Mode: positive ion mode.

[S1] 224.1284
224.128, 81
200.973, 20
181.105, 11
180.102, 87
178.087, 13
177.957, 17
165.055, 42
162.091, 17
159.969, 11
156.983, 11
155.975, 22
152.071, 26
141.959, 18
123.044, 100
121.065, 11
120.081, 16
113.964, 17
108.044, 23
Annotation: Ion formula C12H18NO3+; adduct and structure open. Retention 0.7 min.
Assigned peaks: 108.044: C6H6NO+; 120.081: C8H10N+; 121.065: C8H9O+; 123.044: C7H7O2+; 152.071: C8H10NO2+ (loss of C4H8O); 162.091: C10H12NO+ (loss of C2H6O2); 165.055: C9H9O3+ (loss of C3H9N); 178.087: C10H12NO2+ (loss of C2H6O); 180.102: C10H14NO2+ (loss of C2H4O); 224.128: precursor

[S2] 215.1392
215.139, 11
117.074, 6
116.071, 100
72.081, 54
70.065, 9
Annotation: [M+H]+ of Valylproline (C10H18N2O3); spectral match. CC(C)C(N)C(=O)N1CCCC1C(=O)O. (Organic acids and derivatives > Carboxylic acids and derivatives). Retention 0.6 min.
Assigned peaks: 70.065: C4H8N+ pyrrolinium (proline/pyrrolidine immonium); 72.081: C4H10N+ valine immonium; 116.071: C5H10NO2+ (loss of C5H9NO); 215.139: precursor

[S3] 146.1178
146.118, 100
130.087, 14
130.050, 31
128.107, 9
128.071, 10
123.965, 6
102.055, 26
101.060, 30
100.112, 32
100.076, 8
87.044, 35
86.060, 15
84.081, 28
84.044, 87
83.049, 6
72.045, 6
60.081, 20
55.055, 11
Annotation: Ion formula C7H16NO2+; adduct and structure open. Retention 0.4 min.
Assigned peaks: 55.055: C4H7+ (loss of C3H9NO2); 60.081: C3H10N+ (loss of C4H6O2); 72.045: C3H6NO+ (loss of C4H10O); 83.049: C5H7O+ (loss of C2H9NO); 84.044: C4H6NO+ (loss of C3H10O); 84.081: C5H10N+ (loss of C2H6O2); 86.060: C4H8NO+ (loss of C3H8O); 87.044: C4H7O2+ (loss of C3H9N); 100.076: C5H10NO+ (loss of C2H6O); 100.112: C6H14N+ (loss of CH2O2); 101.060: C5H9O2+ (loss of C2H7N); 102.055: C4H8NO2+ (loss of C3H8); 128.107: C7H14NO+ (loss of H2O); 130.087: C6H12NO2+ (loss of CH4); 146.118: precursor

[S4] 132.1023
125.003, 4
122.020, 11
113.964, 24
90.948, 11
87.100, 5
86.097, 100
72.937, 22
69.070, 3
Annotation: Likely formula C6H13NO2 ([M+H]+, ion C6H14NO2+). Class: Carboxylic acids and derivatives. Retention 0.9 min.
Ranked candidates for C6H13NO2 [M+H]+: 29% Leucine, CC(C)CC(N)C(=O)O; 12% Isoleucine, CCC(C)C(N)C(=O)O; 5% Norleucine, CCCCC(N)C(=O)O; 54% other
Assigned peaks: 86.097: C5H12N+ (loss of CH2O2)

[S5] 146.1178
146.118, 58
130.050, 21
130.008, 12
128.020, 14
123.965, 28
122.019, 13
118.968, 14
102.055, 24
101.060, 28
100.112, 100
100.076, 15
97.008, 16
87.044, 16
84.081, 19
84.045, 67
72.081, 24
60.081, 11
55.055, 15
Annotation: Ion formula C7H16NO2+; adduct and structure open. Retention 0.7 min.
Assigned peaks: 55.055: C4H7+ (loss of C3H9NO2); 60.081: C3H10N+ (loss of C4H6O2); 72.081: C4H10N+ (loss of C3H6O2); 84.045: C4H6NO+ (loss of C3H10O); 84.081: C5H10N+ (loss of C2H6O2); 87.044: C4H7O2+ (loss of C3H9N); 100.076: C5H10NO+ (loss of C2H6O); 100.112: C6H14N+ (loss of CH2O2); 101.060: C5H9O2+ (loss of C2H7N); 102.055: C4H8NO2+ (loss of C3H8); 146.118: precursor

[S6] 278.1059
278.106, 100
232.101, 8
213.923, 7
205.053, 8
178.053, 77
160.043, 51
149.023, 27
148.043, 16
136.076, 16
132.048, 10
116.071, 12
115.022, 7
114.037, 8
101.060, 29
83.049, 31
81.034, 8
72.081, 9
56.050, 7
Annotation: Best ion formula, uncertain: C11H20NO5S+. Retention 0.8 min.
Assigned peaks: 56.050: C3H6N+; 72.081: C4H10N+; 81.034: C5H5O+; 83.049: C5H7O+; 101.060: C5H9O2+; 114.037: C5H8NS+; 115.022: C5H7OS+; 116.071: C5H10NO2+; 132.048: C5H10NOS+; 136.076: C8H10NO+; 148.043: C5H10NO2S+; 149.023: C8H5O3+; 160.043: C6H10NO2S+; 178.053: C6H12NO3S+; 205.053: C8H13O4S+ (loss of C3H7NO); 232.101: C10H18NO3S+ (loss of CH2O2); 278.106: precursor

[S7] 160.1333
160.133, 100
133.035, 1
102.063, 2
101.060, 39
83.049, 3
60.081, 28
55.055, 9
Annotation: Ion formula C8H18NO2+; adduct and structure open. Retention 0.3 min.
Assigned peaks: 55.055: C4H7+; 60.081: C3H10N+; 83.049: C5H7O+ (loss of C3H11NO); 101.060: C5H9O2+ (loss of C3H9N); 160.133: precursor

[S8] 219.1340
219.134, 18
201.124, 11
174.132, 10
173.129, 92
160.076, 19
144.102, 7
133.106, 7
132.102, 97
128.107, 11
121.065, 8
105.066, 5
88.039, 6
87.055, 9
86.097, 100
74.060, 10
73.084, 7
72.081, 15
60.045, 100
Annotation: Likely formula C9H18N2O4 ([M+H]+, ion C9H19N2O4+). Class: Carboxylic acids and derivatives. Retention 0.5 min.
Ranked candidates for C9H18N2O4 [M+H]+: 6% Ser-Ile, CCC(C)C(NC(=O)C(N)CO)C(=O)O; 5% Serylleucine, CC(C)CC(NC(=O)C(N)CO)C(=O)O; 89% other
Assigned peaks: 60.045: C2H6NO+; 72.081: C4H10N+; 74.060: C3H8NO+; 86.097: C5H12N+; 87.055: C3H7N2O+; 88.039: C3H6NO2+; 105.066: C3H9N2O2+; 121.065: C8H9O+ (loss of CH10N2O3); 128.107: C7H14NO+ (loss of C2H5NO3); 132.102: C6H14NO2+ (loss of C3H5NO2); 144.102: C7H14NO2+ (loss of C2H5NO2); 173.129: C8H17N2O2+ (loss of CH2O2); 201.124: C9H17N2O3+ (loss of H2O); 219.134: precursor

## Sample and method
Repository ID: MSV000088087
